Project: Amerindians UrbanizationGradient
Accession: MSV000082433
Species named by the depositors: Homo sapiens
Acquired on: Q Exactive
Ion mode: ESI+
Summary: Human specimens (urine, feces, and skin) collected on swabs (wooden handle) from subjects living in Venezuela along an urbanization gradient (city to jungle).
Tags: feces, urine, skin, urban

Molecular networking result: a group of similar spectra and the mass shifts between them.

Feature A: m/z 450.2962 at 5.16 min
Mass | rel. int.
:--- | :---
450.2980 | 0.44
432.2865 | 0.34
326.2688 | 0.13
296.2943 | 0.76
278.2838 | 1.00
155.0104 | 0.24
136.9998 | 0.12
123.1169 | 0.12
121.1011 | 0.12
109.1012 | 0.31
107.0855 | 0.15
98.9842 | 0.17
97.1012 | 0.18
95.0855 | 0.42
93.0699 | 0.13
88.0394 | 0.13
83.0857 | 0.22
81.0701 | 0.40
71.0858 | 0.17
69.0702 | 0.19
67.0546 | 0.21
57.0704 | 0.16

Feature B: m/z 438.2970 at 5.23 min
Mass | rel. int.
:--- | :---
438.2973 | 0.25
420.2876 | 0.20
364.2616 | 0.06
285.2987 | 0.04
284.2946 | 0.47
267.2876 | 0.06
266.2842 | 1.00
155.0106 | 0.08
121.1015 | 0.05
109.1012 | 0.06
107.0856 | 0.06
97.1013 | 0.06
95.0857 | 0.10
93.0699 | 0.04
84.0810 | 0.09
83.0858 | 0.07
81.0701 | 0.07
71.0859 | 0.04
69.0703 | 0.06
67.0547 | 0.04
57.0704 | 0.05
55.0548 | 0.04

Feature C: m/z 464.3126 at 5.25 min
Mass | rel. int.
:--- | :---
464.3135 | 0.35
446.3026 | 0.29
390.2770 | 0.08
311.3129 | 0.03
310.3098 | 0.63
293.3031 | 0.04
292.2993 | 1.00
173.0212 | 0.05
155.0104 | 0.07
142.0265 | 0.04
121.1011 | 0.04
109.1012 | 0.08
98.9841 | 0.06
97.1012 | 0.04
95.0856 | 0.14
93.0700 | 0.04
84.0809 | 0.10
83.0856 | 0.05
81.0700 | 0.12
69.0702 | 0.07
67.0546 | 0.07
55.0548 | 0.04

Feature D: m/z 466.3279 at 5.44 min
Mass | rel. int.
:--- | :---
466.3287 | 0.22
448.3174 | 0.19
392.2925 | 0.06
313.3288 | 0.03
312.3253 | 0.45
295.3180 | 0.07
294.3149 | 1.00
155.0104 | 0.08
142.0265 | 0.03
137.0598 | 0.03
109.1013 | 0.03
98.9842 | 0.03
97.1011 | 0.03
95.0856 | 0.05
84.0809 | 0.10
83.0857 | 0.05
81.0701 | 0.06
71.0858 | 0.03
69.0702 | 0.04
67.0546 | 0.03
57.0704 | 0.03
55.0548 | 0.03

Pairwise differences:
D - C: 2.0154 (+H2)
D - B: 28.0309 (+C2H4)
D - A: 16.0317 (+CH4)

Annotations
D: C23H49NO6P+; most likely C23H48NO6P as [M+H]+. No structure assigned. Class: Glycerophospholipids.
C: C23H47NO6P+; most likely C23H46NO6P as [M+H]+. No structure assigned. Class: Glycerophospholipids.
B: Tentative: LPE O-16:1 (C21H44NO6P, [M+H]+). Belongs to ether lysophosphatidylethanolamine.
A: Formula C22H44NO6P ([M+H]+), rings plus double bonds: 2. No structure assigned.
